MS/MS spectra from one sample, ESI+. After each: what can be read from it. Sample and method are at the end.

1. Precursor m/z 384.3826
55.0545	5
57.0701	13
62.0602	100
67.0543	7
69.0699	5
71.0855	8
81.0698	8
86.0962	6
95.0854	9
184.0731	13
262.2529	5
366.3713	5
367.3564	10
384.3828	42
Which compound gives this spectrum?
Lipid: NAE 22:0 (C24H49NO2, [M+H]+). Eluted at 213 s.
Peak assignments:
m/z 55.0545 C4H7+
m/z 57.0701 C4H9+
m/z 62.0602 C2H8NO+
m/z 67.0543 C5H7+
m/z 69.0699 C5H9+
m/z 71.0855 C5H11+
m/z 81.0698 C6H9+
m/z 95.0854 C7H11+
m/z 366.3713 C24H48NO+
m/z 367.3564 C24H47O2+
m/z 384.3828 C24H50NO2+ precursor

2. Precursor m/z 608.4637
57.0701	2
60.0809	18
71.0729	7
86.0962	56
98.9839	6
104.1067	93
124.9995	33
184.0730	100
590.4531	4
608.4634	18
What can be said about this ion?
LPC 24:0, C32H66NO7P, [M+H]+; lysophosphatidylcholine by its class-specific fragments. Branching and the place of the chain on the backbone are not determined. Eluted at 210 s.
Peak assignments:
m/z 60.0809 C3H10N+
m/z 86.0962 C5H12N+
m/z 98.9839 H4O4P+
m/z 104.1067 C5H14NO+
m/z 124.9995 C2H6O4P+
m/z 184.0730 C5H15NO4P+
m/z 590.4531 C32H65NO6P+
m/z 608.4634 C32H67NO7P+ precursor

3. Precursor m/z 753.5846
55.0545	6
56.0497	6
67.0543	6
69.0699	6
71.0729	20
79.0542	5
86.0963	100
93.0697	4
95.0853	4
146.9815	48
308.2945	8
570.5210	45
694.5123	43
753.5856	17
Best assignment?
The ion is C41H83N2NaO6P+. Class: Sphingolipids. Eluted at 198 s.
Peak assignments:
m/z 55.0545 C4H7+
m/z 56.0497 C3H6N+
m/z 67.0543 C5H7+
m/z 69.0699 C5H9+
m/z 79.0542 C6H7+
m/z 86.0963 C5H12N+
m/z 93.0697 C7H9+
m/z 95.0853 C7H11+
m/z 146.9815 C2H5NaO4P+
m/z 308.2945 C20H38NO+
m/z 570.5210 C36H69NNaO2+
m/z 694.5123 C38H74NNaO6P+
m/z 753.5856 C41H83N2NaO6P+ precursor

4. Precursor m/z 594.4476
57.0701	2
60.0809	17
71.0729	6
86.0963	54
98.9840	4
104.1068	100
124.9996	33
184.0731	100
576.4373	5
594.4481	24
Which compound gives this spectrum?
Lipid: LPC 23:0 (C31H64NO7P, [M+H]+). The spectrum gives chain length, not branching or attachment site. Eluted at 207 s.
Peak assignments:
m/z 60.0809 C3H10N+
m/z 86.0963 C5H12N+
m/z 98.9840 H4O4P+
m/z 104.1068 C5H14NO+
m/z 124.9996 C2H6O4P+
m/z 184.0731 C5H15NO4P+
m/z 576.4373 C31H63NO6P+
m/z 594.4481 C31H65NO7P+ precursor

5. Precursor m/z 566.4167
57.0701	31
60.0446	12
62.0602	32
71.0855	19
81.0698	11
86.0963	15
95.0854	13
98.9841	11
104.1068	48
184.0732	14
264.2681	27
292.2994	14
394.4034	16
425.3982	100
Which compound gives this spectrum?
The ion is C29H61NO7P+. Class: Glycerophospholipids. Eluted at 212 s.
Peak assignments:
m/z 57.0701 C4H9+
m/z 60.0446 C2H6NO+
m/z 62.0602 C2H8NO+
m/z 71.0855 C5H11+
m/z 81.0698 C6H9+
m/z 86.0963 C5H12N+
m/z 95.0854 C7H11+
m/z 98.9841 H4O4P+
m/z 104.1068 C5H14NO+
m/z 184.0732 C5H15NO4P+
m/z 264.2681 C18H34N+
m/z 292.2994 C20H38N+
m/z 394.4034 C26H52NO+
m/z 425.3982 C27H53O3+

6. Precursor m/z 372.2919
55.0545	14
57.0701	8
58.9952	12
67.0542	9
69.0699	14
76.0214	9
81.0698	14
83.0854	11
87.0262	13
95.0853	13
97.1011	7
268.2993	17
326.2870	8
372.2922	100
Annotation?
Likely formula C21H41NO2S ([M+H]+, ion C21H42NO2S+). Class: Carboxylic acids and derivatives. Eluted at 196 s.
Peak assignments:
m/z 55.0545 C4H7+
m/z 57.0701 C4H9+
m/z 58.9952 C2H3S+
m/z 67.0542 C5H7+
m/z 69.0699 C5H9+
m/z 76.0214 C2H6NS+
m/z 81.0698 C6H9+
m/z 83.0854 C6H11+
m/z 87.0262 C4H7S+
m/z 95.0853 C7H11+
m/z 97.1011 C7H13+
m/z 268.2993 C18H38N+
m/z 326.2870 C20H40NS+
m/z 372.2922 C21H42NO2S+ precursor
Ranked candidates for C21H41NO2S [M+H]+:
0.20 CCCCCCCCCCCCCCCCCC1NC(C(=O)O)CS1 (in silico)
0.80 none of these

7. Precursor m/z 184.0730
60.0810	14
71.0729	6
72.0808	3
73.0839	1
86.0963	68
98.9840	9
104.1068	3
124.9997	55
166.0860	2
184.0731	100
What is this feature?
The ion is C5H15NO4P+. May be an in-source fragment. Eluted at 205 s.
Peak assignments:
m/z 60.0810 C3H10N+
m/z 72.0808 C4H10N+
m/z 86.0963 C5H12N+
m/z 98.9840 H4O4P+
m/z 104.1068 C5H14NO+
m/z 124.9997 C2H6O4P+
m/z 184.0731 C5H15NO4P+ precursor

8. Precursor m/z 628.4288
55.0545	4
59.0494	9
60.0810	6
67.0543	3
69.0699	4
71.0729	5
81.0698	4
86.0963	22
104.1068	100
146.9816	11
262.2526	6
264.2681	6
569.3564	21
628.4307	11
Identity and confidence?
[M+Na]+ of LPC 24:1, C32H64NO7P. Eluted at 202 s.
Peak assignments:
m/z 55.0545 C4H7+
m/z 59.0494 C3H7O+
m/z 60.0810 C3H10N+
m/z 69.0699 C5H9+
m/z 86.0963 C5H12N+
m/z 104.1068 C5H14NO+
m/z 146.9816 C2H5NaO4P+
m/z 262.2526 C18H32N+
m/z 264.2681 C18H34N+
m/z 569.3564 C29H55NaO7P+
m/z 628.4307 C32H64NNaO7P+ precursor

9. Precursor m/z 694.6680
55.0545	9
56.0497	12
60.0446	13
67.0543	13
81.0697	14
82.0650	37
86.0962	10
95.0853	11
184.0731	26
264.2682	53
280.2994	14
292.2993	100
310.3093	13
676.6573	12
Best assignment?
Likely formula C44H87NO4 ([M+H]+, ion C44H88NO4+). Class: Sphingolipids. Eluted at 213 s.
Peak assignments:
m/z 55.0545 C4H7+
m/z 56.0497 C3H6N+
m/z 60.0446 C2H6NO+
m/z 67.0543 C5H7+
m/z 81.0697 C6H9+
m/z 82.0650 C5H8N+
m/z 86.0962 C5H12N+
m/z 95.0853 C7H11+
m/z 264.2682 C18H34N+
m/z 280.2994 C19H38N+
m/z 292.2993 C20H38N+
m/z 310.3093 C20H40NO+
m/z 676.6573 C44H86NO3+

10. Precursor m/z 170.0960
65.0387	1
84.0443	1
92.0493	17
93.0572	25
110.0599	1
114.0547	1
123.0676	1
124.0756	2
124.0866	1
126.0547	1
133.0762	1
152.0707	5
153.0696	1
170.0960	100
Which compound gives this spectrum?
The ion is C12H12N+. Class: Benzene and substituted derivatives. Eluted at 206 s.
Peak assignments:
m/z 65.0387 C5H5+
m/z 92.0493 C6H6N+
m/z 93.0572 C6H7N+•
m/z 153.0696 C12H9+
m/z 170.0960 C12H12N+ precursor

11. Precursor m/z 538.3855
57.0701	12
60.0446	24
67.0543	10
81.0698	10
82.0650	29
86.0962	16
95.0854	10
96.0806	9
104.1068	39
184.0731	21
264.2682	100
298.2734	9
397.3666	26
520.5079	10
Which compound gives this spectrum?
The ion is C27H57NO7P+. Class: Glycerophospholipids. Eluted at 203 s.
Peak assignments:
m/z 57.0701 C4H9+
m/z 60.0446 C2H6NO+
m/z 67.0543 C5H7+
m/z 81.0698 C6H9+
m/z 82.0650 C5H8N+
m/z 86.0962 C5H12N+
m/z 95.0854 C7H11+
m/z 96.0806 C6H10N+
m/z 104.1068 C5H14NO+
m/z 184.0731 C5H15NO4P+
m/z 264.2682 C18H34N+
m/z 298.2734 C18H36NO2+
m/z 397.3666 C25H49O3+

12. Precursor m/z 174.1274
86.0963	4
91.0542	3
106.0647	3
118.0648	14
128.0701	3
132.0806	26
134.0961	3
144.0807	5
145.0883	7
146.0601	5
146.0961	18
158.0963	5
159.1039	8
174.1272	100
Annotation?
The ion is C12H16N+. Eluted at 218 s.
Peak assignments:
m/z 86.0963 C5H12N+
m/z 91.0542 C7H7+
m/z 106.0647 C7H8N+
m/z 118.0648 C8H8N+
m/z 132.0806 C9H10N+
m/z 134.0961 C9H12N+
m/z 144.0807 C10H10N+
m/z 145.0883 C10H11N+•
m/z 146.0961 C10H12N+
m/z 158.0963 C11H12N+
m/z 159.1039 C11H13N+•
m/z 174.1272 C12H16N+ precursor
Ranked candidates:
0.30 2,2,4-Trimethyl-1,2-dihydroquinoline, CC1=CC(C)(C)Nc2ccccc21 as [M+H]+
0.04 4-(4-methylanilino)pentan-2-one, CC(=O)CC(C)Nc1ccc(C)cc1 as [M+H-H2O]+
0.66 none of these

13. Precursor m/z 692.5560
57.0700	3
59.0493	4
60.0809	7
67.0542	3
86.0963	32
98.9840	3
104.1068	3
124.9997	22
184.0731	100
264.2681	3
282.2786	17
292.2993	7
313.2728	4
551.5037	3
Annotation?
Level 3: PC O-30:0 | C38H78NO7P | [M+H]+. Eluted at 217 s.
Peak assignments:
m/z 59.0493 C3H7O+
m/z 60.0809 C3H10N+
m/z 86.0963 C5H12N+
m/z 124.9997 C2H6O4P+
m/z 184.0731 C5H15NO4P+
m/z 282.2786 C18H36NO+
m/z 292.2993 C20H38N+
m/z 313.2728 C19H37O3+

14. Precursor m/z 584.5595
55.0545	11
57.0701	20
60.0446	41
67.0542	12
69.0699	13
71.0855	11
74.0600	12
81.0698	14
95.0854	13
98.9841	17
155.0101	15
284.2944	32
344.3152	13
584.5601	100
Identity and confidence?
Ion formula probably C36H74NO4+. Eluted at 209 s.
Peak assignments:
m/z 55.0545 C4H7+
m/z 57.0701 C4H9+
m/z 60.0446 C2H6NO+
m/z 67.0542 C5H7+
m/z 69.0699 C5H9+
m/z 71.0855 C5H11+
m/z 74.0600 C3H8NO+
m/z 81.0698 C6H9+
m/z 95.0854 C7H11+
m/z 284.2944 C18H38NO+
m/z 344.3152 C20H42NO3+
m/z 584.5601 C36H74NO4+ precursor

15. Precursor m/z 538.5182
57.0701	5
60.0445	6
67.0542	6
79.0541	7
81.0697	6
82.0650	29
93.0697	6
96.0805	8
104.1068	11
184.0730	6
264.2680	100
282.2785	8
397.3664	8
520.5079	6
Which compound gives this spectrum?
Cer 18:1;O2/16:0, C34H67NO3, [M+H]+; ceramide by its class-specific fragments. Eluted at 205 s.
Peak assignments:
m/z 57.0701 C4H9+
m/z 60.0445 C2H6NO+
m/z 67.0542 C5H7+
m/z 79.0541 C6H7+
m/z 81.0697 C6H9+
m/z 82.0650 C5H8N+
m/z 93.0697 C7H9+
m/z 96.0805 C6H10N+
m/z 264.2680 C18H34N+
m/z 282.2785 C18H36NO+
m/z 397.3664 C25H49O3+
m/z 520.5079 C34H66NO2+

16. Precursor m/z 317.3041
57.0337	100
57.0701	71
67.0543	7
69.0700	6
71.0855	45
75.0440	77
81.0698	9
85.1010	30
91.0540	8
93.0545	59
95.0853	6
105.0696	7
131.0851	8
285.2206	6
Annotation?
Tentative: MG O-16:0 (C19H40O3, [M+H]+). The spectrum gives chain length, not branching or attachment site. (ether monoacylglycerol). Eluted at 196 s.
Peak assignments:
m/z 57.0337 C3H5O+
m/z 57.0701 C4H9+
m/z 69.0700 C5H9+
m/z 71.0855 C5H11+
m/z 75.0440 C3H7O2+
m/z 85.1010 C6H13+
m/z 93.0545 C3H9O3+

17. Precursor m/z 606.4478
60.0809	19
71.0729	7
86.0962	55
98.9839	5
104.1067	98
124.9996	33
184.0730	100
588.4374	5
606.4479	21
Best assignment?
LPC 24:1, C32H64NO7P, [M+H]+; lysophosphatidylcholine by its class-specific fragments. Eluted at 199 s.
Peak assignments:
m/z 60.0809 C3H10N+
m/z 86.0962 C5H12N+
m/z 98.9839 H4O4P+
m/z 104.1067 C5H14NO+
m/z 124.9996 C2H6O4P+
m/z 184.0730 C5H15NO4P+
m/z 588.4374 C32H63NO6P+
m/z 606.4479 C32H65NO7P+ precursor

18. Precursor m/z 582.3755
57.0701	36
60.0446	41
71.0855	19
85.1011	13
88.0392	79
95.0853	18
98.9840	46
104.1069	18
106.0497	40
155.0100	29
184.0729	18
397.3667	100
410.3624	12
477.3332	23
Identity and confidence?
[M+H]+ of LPS 22:0, C28H56NO9P. Eluted at 219 s.
Peak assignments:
m/z 57.0701 C4H9+
m/z 60.0446 C2H6NO+
m/z 71.0855 C5H11+
m/z 85.1011 C6H13+
m/z 88.0392 C3H6NO2+
m/z 95.0853 C7H11+
m/z 98.9840 H4O4P+
m/z 104.1069 C5H14NO+
m/z 106.0497 C3H8NO3+
m/z 155.0100 C3H8O5P+
m/z 184.0729 C5H15NO4P+
m/z 397.3667 C25H49O3+
m/z 410.3624 C25H48NO3+
m/z 477.3332 C25H50O6P+

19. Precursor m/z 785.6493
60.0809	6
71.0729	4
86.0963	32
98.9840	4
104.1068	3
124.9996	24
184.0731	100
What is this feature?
Lipid: SM 40:2;O2 (C45H89N2O6P, [M+H]+). Eluted at 204 s.
Peak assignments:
m/z 60.0809 C3H10N+
m/z 86.0963 C5H12N+
m/z 98.9840 H4O4P+
m/z 124.9996 C2H6O4P+
m/z 184.0731 C5H15NO4P+

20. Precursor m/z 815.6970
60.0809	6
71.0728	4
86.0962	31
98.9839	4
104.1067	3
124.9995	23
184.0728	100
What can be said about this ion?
Lipid: SM 42:1;O2 (C47H95N2O6P, [M+H]+). Only the total of carbons and double bonds is known. Eluted at 198 s.
Peak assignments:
m/z 60.0809 C3H10N+
m/z 86.0962 C5H12N+
m/z 98.9839 H4O4P+
m/z 124.9995 C2H6O4P+
m/z 184.0728 C5H15NO4P+

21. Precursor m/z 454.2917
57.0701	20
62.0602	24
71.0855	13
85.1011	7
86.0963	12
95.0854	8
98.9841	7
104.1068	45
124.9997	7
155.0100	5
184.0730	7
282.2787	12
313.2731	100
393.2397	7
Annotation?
The ion is C21H45NO7P+. Class: Glycerophospholipids. Eluted at 199 s.
Peak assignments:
m/z 57.0701 C4H9+
m/z 62.0602 C2H8NO+
m/z 71.0855 C5H11+
m/z 85.1011 C6H13+
m/z 86.0963 C5H12N+
m/z 95.0854 C7H11+
m/z 98.9841 H4O4P+
m/z 104.1068 C5H14NO+
m/z 124.9997 C2H6O4P+
m/z 155.0100 C3H8O5P+
m/z 184.0730 C5H15NO4P+
m/z 282.2787 C18H36NO+
m/z 313.2731 C19H37O3+
m/z 393.2397 C19H38O6P+

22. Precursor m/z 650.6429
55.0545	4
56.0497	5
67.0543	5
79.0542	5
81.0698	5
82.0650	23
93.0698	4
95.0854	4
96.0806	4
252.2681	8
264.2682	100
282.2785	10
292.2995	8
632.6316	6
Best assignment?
ceramide; Cer 18:1;O2/24:0; C42H83NO3; [M+H]+. Eluted at 207 s.
Peak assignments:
m/z 56.0497 C3H6N+
m/z 67.0543 C5H7+
m/z 79.0542 C6H7+
m/z 81.0698 C6H9+
m/z 82.0650 C5H8N+
m/z 93.0698 C7H9+
m/z 96.0806 C6H10N+
m/z 252.2681 C17H34N+
m/z 264.2682 C18H34N+
m/z 282.2785 C18H36NO+
m/z 292.2995 C20H38N+
m/z 632.6316 C42H82NO2+

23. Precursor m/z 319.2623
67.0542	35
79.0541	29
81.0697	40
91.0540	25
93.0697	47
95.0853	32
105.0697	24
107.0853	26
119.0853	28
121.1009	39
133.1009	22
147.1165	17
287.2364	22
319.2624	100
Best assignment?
The ion is C21H35O2+. Eluted at 204 s.
Peak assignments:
m/z 67.0542 C5H7+
m/z 79.0541 C6H7+
m/z 81.0697 C6H9+
m/z 91.0540 C7H7+
m/z 93.0697 C7H9+
m/z 95.0853 C7H11+
m/z 105.0697 C8H9+
m/z 107.0853 C8H11+
m/z 119.0853 C9H11+
m/z 121.1009 C9H13+
m/z 133.1009 C10H13+
m/z 147.1165 C11H15+
m/z 287.2364 C20H31O+
m/z 319.2624 C21H35O2+ precursor

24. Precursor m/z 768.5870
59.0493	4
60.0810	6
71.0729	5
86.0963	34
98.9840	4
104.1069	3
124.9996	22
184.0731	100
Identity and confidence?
Level 3: PC O-36:4 | C44H82NO7P | [M+H]+. Only the total of carbons and double bonds is known. Eluted at 217 s.
Peak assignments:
m/z 59.0493 C3H7O+
m/z 60.0810 C3H10N+
m/z 86.0963 C5H12N+
m/z 124.9996 C2H6O4P+
m/z 184.0731 C5H15NO4P+

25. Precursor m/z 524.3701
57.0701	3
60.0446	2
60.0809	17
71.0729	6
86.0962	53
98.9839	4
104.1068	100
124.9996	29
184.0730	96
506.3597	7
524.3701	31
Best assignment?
Fragments are those of a lysophosphatidylcholine. Mass fits LPC 18:0, C26H54NO7P, as [M+H]+. Eluted at 202 s.
Peak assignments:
m/z 60.0809 C3H10N+
m/z 86.0962 C5H12N+
m/z 98.9839 H4O4P+
m/z 104.1068 C5H14NO+
m/z 124.9996 C2H6O4P+
m/z 184.0730 C5H15NO4P+
m/z 506.3597 C26H53NO6P+
m/z 524.3701 C26H55NO7P+ precursor

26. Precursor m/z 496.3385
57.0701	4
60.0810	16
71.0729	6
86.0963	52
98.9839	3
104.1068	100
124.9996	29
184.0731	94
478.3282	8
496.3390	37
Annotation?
Level 3: LPC 16:0 | C24H50NO7P | [M+H]+. Eluted at 198 s.
Peak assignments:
m/z 60.0810 C3H10N+
m/z 86.0963 C5H12N+
m/z 104.1068 C5H14NO+
m/z 124.9996 C2H6O4P+
m/z 184.0731 C5H15NO4P+
m/z 478.3282 C24H49NO6P+
m/z 496.3390 C24H51NO7P+ precursor

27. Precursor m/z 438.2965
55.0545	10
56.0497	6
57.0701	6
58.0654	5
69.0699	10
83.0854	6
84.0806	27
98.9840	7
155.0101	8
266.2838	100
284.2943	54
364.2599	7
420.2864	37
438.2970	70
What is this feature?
C21H44NO6P, [M+H]+: LPE O-16:1 or an isomer (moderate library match). (ether lysophosphatidylethanolamine). Eluted at 217 s.
Peak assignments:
m/z 83.0854 C6H11+
m/z 84.0806 C5H10N+
m/z 98.9840 H4O4P+
m/z 155.0101 C3H8O5P+
m/z 266.2838 C18H36N+
m/z 284.2943 C18H38NO+
m/z 364.2599 C18H39NO4P+
m/z 420.2864 C21H43NO5P+
m/z 438.2970 C21H45NO6P+ precursor

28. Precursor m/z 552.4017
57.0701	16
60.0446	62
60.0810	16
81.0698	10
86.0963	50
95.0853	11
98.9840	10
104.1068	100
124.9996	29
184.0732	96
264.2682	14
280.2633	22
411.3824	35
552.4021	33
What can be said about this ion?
The ion is C28H59NO7P+. Class: Glycerophospholipids. Eluted at 210 s.
Peak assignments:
m/z 57.0701 C4H9+
m/z 60.0446 C2H6NO+
m/z 60.0810 C3H10N+
m/z 81.0698 C6H9+
m/z 86.0963 C5H12N+
m/z 95.0853 C7H11+
m/z 98.9840 H4O4P+
m/z 104.1068 C5H14NO+
m/z 124.9996 C2H6O4P+
m/z 184.0732 C5H15NO4P+
m/z 264.2682 C18H34N+
m/z 280.2633 C18H34NO+
m/z 411.3824 C26H51O3+
m/z 552.4021 C28H59NO7P+ precursor

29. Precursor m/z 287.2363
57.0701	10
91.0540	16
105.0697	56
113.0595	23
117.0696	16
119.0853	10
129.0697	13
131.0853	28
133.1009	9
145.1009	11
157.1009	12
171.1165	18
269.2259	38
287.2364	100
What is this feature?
The ion is C20H31O+. Eluted at 205 s.
Peak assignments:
m/z 57.0701 C4H9+
m/z 91.0540 C7H7+
m/z 105.0697 C8H9+
m/z 117.0696 C9H9+
m/z 119.0853 C9H11+
m/z 129.0697 C10H9+
m/z 131.0853 C10H11+
m/z 133.1009 C10H13+
m/z 145.1009 C11H13+
m/z 157.1009 C12H13+
m/z 171.1165 C13H15+
m/z 269.2259 C20H29+
m/z 287.2364 C20H31O+ precursor

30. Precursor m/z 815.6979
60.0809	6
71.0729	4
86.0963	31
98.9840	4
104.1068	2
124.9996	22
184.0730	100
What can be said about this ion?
Level 3: SM 42:1;O2 | C47H95N2O6P | [M+H]+. Eluted at 219 s.
Peak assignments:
m/z 60.0809 C3H10N+
m/z 86.0963 C5H12N+
m/z 124.9996 C2H6O4P+
m/z 184.0730 C5H15NO4P+

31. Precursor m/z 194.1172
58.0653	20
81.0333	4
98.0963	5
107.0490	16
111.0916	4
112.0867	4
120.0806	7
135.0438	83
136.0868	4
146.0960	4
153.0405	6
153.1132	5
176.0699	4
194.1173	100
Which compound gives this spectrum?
The ion is C11H16NO2+. Eluted at 216 s.
Peak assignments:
m/z 58.0653 C3H8N+
m/z 81.0333 C5H5O+
m/z 98.0963 C6H12N+
m/z 107.0490 C7H7O+
m/z 120.0806 C8H10N+
m/z 135.0438 C8H7O2+
m/z 146.0960 C10H12N+
m/z 194.1173 C11H16NO2+ precursor

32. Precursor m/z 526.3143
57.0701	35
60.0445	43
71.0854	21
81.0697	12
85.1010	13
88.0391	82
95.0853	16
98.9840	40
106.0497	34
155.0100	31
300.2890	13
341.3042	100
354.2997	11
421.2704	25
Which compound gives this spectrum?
[M+H]+ of LPS 18:0, C24H48NO9P. Eluted at 203 s.
Peak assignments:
m/z 57.0701 C4H9+
m/z 60.0445 C2H6NO+
m/z 71.0854 C5H11+
m/z 81.0697 C6H9+
m/z 85.1010 C6H13+
m/z 88.0391 C3H6NO2+
m/z 95.0853 C7H11+
m/z 98.9840 H4O4P+
m/z 106.0497 C3H8NO3+
m/z 155.0100 C3H8O5P+
m/z 300.2890 C18H38NO2+
m/z 341.3042 C21H41O3+
m/z 354.2997 C21H40NO3+
m/z 421.2704 C21H42O6P+

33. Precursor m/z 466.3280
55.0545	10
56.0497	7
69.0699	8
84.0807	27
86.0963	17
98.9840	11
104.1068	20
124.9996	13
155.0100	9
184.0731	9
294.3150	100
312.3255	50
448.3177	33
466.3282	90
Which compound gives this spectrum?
Likely formula C23H48NO6P ([M+H]+, ion C23H49NO6P+). Class: Glycerophospholipids. Eluted at 206 s.
Peak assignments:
m/z 55.0545 C4H7+
m/z 56.0497 C3H6N+
m/z 69.0699 C5H9+
m/z 84.0807 C5H10N+
m/z 86.0963 C5H12N+
m/z 98.9840 H4O4P+
m/z 104.1068 C5H14NO+
m/z 124.9996 C2H6O4P+
m/z 155.0100 C3H8O5P+
m/z 184.0731 C5H15NO4P+
m/z 294.3150 C20H40N+
m/z 312.3255 C20H42NO+
m/z 448.3177 C23H47NO5P+
m/z 466.3282 C23H49NO6P+ precursor

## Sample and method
Organism: Mus musculus
Acquired on: Q Exactive
Health: Chagas disease (infected)
Time: 12 days
Material: stomach tissue
Method: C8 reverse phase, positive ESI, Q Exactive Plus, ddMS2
Stomach position: middle
Project: Mice GIMap Stomach Positive
